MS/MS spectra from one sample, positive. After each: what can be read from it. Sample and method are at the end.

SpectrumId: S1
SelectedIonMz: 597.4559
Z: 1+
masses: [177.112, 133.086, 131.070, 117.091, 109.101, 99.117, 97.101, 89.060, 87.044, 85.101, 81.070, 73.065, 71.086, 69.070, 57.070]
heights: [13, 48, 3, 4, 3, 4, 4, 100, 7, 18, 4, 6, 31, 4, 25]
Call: The ion is C31H65O10+. tR 7.4 min.

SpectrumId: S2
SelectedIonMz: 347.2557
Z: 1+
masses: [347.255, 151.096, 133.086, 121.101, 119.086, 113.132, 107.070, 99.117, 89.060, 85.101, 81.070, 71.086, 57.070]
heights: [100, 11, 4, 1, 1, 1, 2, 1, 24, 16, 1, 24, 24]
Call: The ion is C20H36NaO3+. This ion alone may not settle the call. tR 7.5 min.

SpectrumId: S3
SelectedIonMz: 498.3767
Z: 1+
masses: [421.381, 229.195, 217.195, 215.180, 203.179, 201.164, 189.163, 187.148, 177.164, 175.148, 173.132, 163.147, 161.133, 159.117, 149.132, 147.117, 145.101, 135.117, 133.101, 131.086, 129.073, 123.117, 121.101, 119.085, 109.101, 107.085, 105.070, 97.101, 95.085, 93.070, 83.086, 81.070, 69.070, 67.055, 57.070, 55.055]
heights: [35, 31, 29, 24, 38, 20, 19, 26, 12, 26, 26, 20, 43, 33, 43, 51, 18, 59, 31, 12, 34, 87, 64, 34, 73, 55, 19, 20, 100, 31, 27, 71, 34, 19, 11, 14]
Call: Peaks explained: 123.117 C9H15+, 95.085 C7H11+. Precursor ion composition C32H52NOS+; no structure assigned. tR 7.6 min.

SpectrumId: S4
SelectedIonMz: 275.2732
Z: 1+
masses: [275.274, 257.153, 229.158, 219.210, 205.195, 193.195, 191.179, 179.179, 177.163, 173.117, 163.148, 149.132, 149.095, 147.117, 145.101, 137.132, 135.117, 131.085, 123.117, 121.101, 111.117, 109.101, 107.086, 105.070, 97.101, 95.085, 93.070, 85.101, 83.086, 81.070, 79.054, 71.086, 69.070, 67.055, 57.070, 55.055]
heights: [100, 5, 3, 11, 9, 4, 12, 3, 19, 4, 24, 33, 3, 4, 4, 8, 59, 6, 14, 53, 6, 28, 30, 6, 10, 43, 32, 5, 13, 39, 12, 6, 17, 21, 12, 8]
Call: Assigned ions: 135.117 C10H15+, 121.101 C9H13+. The ion is C20H35+. tR 7.6 min.

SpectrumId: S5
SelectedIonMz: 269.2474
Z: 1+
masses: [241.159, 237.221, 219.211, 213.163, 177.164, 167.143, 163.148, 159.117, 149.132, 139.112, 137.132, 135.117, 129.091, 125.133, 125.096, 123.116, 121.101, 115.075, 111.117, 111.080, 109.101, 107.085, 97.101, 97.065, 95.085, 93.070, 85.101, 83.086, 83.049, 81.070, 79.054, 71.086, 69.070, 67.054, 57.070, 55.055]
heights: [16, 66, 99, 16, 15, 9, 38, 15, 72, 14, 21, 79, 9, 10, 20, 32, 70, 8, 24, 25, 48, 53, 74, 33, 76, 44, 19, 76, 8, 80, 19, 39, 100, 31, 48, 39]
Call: Fragment formulas: 219.211 C16H27+, 135.117 C10H15+, 81.070 C6H9+, 69.070 C5H9+. The ion is C17H33O2+. tR 7.6 min.
Ranked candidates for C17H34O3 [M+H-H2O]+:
  methyl 7-hydroxyhexadecanoate, CCCCCCCCCC(O)CCCCCC(=O)OC 0.07
  methyl 10-hydroxyhexadecanoate, CCCCCCC(O)CCCCCCCCC(=O)OC 0.07
  methyl 8-hydroxyhexadecanoate, CCCCCCCCC(O)CCCCCCC(=O)OC 0.06
  methyl 6-hydroxyhexadecanoate, CCCCCCCCCCC(O)CCCCC(=O)OC 0.05
  methyl 9-hydroxyhexadecanoate, CCCCCCCC(O)CCCCCCCC(=O)OC 0.03
  none of these 0.72

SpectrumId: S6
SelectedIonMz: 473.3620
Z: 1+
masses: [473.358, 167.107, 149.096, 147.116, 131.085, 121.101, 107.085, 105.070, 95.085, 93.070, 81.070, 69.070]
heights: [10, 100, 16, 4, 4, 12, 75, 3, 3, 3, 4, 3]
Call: Assigned ions: 167.107 C10H15O2+, 107.085 C8H11+. The ion is C30H49O4+. tR 7.5 min.

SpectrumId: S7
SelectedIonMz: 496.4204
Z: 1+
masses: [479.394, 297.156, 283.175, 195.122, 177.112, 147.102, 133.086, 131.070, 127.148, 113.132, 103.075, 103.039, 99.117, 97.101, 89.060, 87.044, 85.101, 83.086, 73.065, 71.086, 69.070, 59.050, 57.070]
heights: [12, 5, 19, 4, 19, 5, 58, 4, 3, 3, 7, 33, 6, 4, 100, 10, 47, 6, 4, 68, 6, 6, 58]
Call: Fragment formulas: 71.086 C5H11+, 57.070 C4H9+. Likely formula C26H54O7 ([M+NH4]+, ion C26H58NO7+). tR 7.3 min.
Ranked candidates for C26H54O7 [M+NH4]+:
  3,6,9,12,15,18-Hexaoxadotriacontan-1-ol, CCCCCCCCCCCCCCOCCOCCOCCOCCOCCOCCO 0.48
  none of these 0.52

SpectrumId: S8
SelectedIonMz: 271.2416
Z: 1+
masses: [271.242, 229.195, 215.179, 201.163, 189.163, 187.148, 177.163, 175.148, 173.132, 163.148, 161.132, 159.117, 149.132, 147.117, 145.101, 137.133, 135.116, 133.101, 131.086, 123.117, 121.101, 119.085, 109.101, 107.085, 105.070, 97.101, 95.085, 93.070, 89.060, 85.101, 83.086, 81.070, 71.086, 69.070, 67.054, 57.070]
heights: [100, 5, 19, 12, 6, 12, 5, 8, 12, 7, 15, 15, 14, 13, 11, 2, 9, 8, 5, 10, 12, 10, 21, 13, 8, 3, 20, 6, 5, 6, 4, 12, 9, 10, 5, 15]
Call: Main product ions: 215.179 C16H23+, 109.101 C8H13+, 95.085 C7H11+. The ion is C20H31+. tR 7.5 min.

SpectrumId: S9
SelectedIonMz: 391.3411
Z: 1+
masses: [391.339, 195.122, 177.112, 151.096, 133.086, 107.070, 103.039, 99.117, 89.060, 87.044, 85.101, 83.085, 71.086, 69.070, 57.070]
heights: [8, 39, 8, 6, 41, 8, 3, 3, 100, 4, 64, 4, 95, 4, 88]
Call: Main product ions: 85.101 C6H13+, 71.086 C5H11+, 57.070 C4H9+. The ion is C22H47O5+. Class: Organooxygen compounds. tR 7.4 min.

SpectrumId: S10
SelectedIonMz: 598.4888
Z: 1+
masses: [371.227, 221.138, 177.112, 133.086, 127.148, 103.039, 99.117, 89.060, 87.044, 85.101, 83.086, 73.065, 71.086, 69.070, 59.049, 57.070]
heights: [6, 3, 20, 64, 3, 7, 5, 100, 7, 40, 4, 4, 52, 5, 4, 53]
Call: Assigned ions: 85.101 C6H13+, 71.086 C5H11+, 57.070 C4H9+. Likely formula C31H64O9 ([M+NH4]+, ion C31H68NO9+). Class: Organooxygen compounds. tR 7.6 min.
Ranked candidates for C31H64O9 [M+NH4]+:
  CCCCCCCCCCCCCCCOCCOCCOCCOCCOCCOCCOCCOCCO 0.30
  none of these 0.70

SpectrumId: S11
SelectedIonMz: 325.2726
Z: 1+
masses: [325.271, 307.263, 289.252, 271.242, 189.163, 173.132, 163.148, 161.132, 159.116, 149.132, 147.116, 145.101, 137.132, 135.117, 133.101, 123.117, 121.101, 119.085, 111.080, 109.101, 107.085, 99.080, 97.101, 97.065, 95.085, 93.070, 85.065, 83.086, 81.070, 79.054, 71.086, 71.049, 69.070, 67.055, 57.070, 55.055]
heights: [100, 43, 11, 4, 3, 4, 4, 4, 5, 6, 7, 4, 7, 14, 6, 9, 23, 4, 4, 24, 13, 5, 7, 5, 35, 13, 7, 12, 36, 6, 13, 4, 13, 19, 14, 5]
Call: Peaks explained: 307.263 C20H35O2+, 95.085 C7H11+, 81.070 C6H9+. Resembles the [M+H-H2O]+ spectrum of 8-hydroxy-8-(3-octyloxiran-2-yl)octanoic acid (CCCCCCCCC1OC1C(O)CCCCCCC(=O)O, m/z 297.2424); the precursor differs by +C2H4. 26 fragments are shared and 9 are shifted. That gives C20H37O3+. Suggests C2H4 more (chain two carbons longer, or two methyls). The formula is firmer than the structure. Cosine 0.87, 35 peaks. tR 7.5 min.

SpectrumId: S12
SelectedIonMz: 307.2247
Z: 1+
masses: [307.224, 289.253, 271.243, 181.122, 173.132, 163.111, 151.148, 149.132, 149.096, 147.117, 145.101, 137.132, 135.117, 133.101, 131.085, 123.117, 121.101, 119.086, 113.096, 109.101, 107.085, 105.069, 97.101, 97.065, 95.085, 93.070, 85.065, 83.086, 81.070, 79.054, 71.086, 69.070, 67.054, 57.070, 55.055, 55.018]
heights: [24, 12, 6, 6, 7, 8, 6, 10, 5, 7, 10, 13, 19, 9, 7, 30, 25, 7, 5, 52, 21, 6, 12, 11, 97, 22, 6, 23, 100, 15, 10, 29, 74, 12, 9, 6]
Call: The ion is C17H32NaO3+. This ion alone may not settle the call. tR 7.5 min.

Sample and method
Source given for the study: environmental samples
Instrument: Q Exactive
Preparation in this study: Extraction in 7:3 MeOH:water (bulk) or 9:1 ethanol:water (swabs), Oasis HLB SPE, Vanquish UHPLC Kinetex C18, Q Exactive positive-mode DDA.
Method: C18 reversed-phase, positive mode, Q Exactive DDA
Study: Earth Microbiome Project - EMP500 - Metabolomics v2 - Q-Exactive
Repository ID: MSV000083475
